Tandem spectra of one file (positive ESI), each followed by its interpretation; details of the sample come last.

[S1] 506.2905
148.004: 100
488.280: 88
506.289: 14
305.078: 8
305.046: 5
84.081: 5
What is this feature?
Composition C26H45NNaO5S+; not identified further. This ion alone may not settle the call. RT = 386 s.
Assigned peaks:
  84.081 C5H10N+
  488.280 C26H43NNaO4S+ (loss of H2O)
  506.289 precursor

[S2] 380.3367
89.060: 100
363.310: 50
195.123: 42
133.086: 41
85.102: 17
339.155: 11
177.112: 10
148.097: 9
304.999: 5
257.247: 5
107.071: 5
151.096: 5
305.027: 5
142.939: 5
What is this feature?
Composition C20H46NO5+; not identified further. This ion alone may not settle the call. RT = 419 s.
Assigned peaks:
  85.102 C6H13+
  107.071 C4H11O3+
  151.096 C6H15O4+
  195.123 C8H19O5+
  363.310 C20H43O5+ (loss of NH3)

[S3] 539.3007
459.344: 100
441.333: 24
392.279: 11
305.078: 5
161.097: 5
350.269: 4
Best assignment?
C27H48NaO7S+; most likely C27H48O7S as [M+Na]+. No structure assigned. Class: Steroids and steroid derivatives. This ion alone may not settle the call. RT = 394 s.
Assigned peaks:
  161.097 C11H13O+
  441.333 C27H46NaO3+ (loss of H2O4S)
  459.344 C27H48NaO4+ (loss of SO3)

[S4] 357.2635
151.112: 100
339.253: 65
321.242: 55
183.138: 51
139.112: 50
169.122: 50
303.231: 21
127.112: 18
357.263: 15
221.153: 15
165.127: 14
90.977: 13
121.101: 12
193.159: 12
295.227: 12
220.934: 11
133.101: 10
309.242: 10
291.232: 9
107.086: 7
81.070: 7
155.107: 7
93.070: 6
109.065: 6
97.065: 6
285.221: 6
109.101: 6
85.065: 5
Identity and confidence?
C20H37O5+; most likely C20H36O5 as [M+H]+. No structure assigned. RT = 322 s.
Chance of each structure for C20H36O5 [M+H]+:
  Lagochilin, CC1CCC2C(C)(CO)C(O)CCC2(C)C12CCC(CO)(CCO)O2 (0.09)
  CC(C)(O)C1CCC(C)(C2CCC(C3(C)CCC(C(C)(C)O)O3)O2)O1 (0.04)
  not listed (0.87)
Assigned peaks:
  81.070 C6H9+
  85.065 C5H9O+
  93.070 C7H9+
  97.065 C6H9O+
  107.086 C8H11+
  109.065 C7H9O+
  109.101 C8H13+
  121.101 C9H13+
  127.112 C8H15O+
  133.101 C10H13+
  139.112 C9H15O+
  151.112 C10H15O+
  155.107 C9H15O2+
  165.127 C11H17O+
  169.122 C10H17O2+
  183.138 C11H19O2+
  193.159 C13H21O+
  285.221 C20H29O+ (loss of H8O4)
  291.232 C19H31O2+ (loss of CH6O3)
  295.227 C18H31O3+ (loss of C2H6O2)
  303.231 C20H31O2+ (loss of 3 H2O)
  309.242 C19H33O3+ (loss of CH4O2)
  321.242 C20H33O3+ (loss of 2 H2O)
  339.253 C20H35O4+ (loss of H2O)
  357.263 precursor

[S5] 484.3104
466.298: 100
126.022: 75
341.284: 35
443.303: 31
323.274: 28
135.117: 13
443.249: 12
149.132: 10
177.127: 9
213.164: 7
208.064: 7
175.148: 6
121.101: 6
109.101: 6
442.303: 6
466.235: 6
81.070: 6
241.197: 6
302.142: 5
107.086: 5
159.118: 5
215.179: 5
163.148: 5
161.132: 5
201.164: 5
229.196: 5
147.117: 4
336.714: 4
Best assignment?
[M+H]+ of C26H45NO5S. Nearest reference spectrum Taurolithocholic acid, CC(CCC(=O)NCCS(=O)(=O)O)C1CCC2C3CCC4CC(O)CCC4(C)C3CCC12C; the fit is partial, so an isomer is as likely. (Lipids and lipid-like molecules / Steroids and steroid derivatives). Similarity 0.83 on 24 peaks. RT = 387 s.
Assigned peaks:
  81.070 C6H9+
  107.086 C8H11+
  109.101 C8H13+
  121.101 C9H13+
  126.022 C2H8NO3S+
  135.117 C10H15+
  147.117 C11H15+
  149.132 C11H17+
  159.118 C12H15+
  161.132 C12H17+
  163.148 C12H19+
  175.148 C13H19+
  177.127 C12H17O+
  201.164 C15H21+
  208.064 C7H14NO4S+
  213.164 C16H21+
  215.179 C16H23+
  229.196 C17H25+
  302.142 C14H24NO4S+
  323.274 C24H35+
  341.284 C24H37O+
  466.298 C26H44NO4S+ (loss of H2O)

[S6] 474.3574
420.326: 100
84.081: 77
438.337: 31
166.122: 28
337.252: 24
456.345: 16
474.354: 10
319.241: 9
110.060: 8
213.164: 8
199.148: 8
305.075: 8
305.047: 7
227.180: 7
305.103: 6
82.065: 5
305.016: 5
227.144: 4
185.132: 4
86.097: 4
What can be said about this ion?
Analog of Pro-CA (CC(CCC(=O)N1CCCC1C(=O)O)C1CCC2C3C(O)CC4CC(O)CCC4(C)C3CC(O)C12C); mass difference -31.9898, -O2. So [M+H]+ of C29H47NO4. Likely change: two oxygens fewer. The link is tentative. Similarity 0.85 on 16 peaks. RT = 393 s.
Assigned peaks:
  82.065 C5H8N+
  84.081 C5H10N+
  166.122 C10H16NO+
  185.132 C14H17+
  199.148 C15H19+
  213.164 C16H21+
  227.144 C16H19O+
  227.180 C17H23+
  420.326 C29H42NO+ (loss of 3 H2O)
  438.337 C29H44NO2+ (loss of 2 H2O)
  456.345 C29H46NO3+ (loss of H2O)
  474.354 precursor

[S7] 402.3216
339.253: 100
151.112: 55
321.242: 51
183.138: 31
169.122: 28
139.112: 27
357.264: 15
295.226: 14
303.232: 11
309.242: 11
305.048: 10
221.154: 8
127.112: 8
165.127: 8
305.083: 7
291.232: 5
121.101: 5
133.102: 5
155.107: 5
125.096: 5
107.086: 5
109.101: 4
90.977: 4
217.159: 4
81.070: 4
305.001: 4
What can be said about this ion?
Composition C22H44NO5+; not identified further. RT = 330 s.
Assigned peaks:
  81.070 C6H9+
  107.086 C8H11+
  109.101 C8H13+
  121.101 C9H13+
  125.096 C8H13O+
  127.112 C8H15O+
  133.102 C10H13+
  139.112 C9H15O+
  151.112 C10H15O+
  155.107 C9H15O2+
  165.127 C11H17O+
  169.122 C10H17O2+
  183.138 C11H19O2+
  217.159 C15H21O+
  221.154 C14H21O2+
  291.232 C19H31O2+
  303.232 C20H31O2+ (loss of C2H13NO3)
  309.242 C19H33O3+ (loss of C3H11NO2)
  321.242 C20H33O3+ (loss of C2H11NO2)
  339.253 C20H35O4+ (loss of C2H9NO)
  357.264 C20H37O5+ (loss of C2H7N)

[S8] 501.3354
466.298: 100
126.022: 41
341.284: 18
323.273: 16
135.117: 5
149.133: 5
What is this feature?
Taurolithocholic acid, CC(CCC(=O)NCCS(=O)(=O)O)C1CCC2C3CCC4CC(O)CCC4(C)C3CCC12C or a close isomer (C26H45NO5S, [M+NH4]+). Class: Steroids and steroid derivatives. RT = 389 s.
Chance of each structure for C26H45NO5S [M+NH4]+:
  Taurolithocholic acid, CC(CCC(=O)NCCS(=O)(=O)O)C1CCC2C3CCC4CC(O)CCC4(C)C3CCC12C (0.42)
  CC(CCC(=O)NCCS(=O)(=O)O)C1CCC2C3CCC4CC(O)CCC4(C)C3CC(C)C12 (0.03)
  not listed (0.55)
Assigned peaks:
  126.022 C2H8NO3S+
  135.117 C10H15+
  149.133 C11H17+
  466.298 C26H44NO4S+ (loss of H2O + NH3)

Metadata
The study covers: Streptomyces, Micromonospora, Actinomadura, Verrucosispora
Instrument: Q Exactive
Sample metadata: time: 7 days; strain: PTE-022; extract: ethyl acetate; method: Q Exactive, C18, positive mode; material: bacterial culture crude extract; medium: medium A1
Dataset: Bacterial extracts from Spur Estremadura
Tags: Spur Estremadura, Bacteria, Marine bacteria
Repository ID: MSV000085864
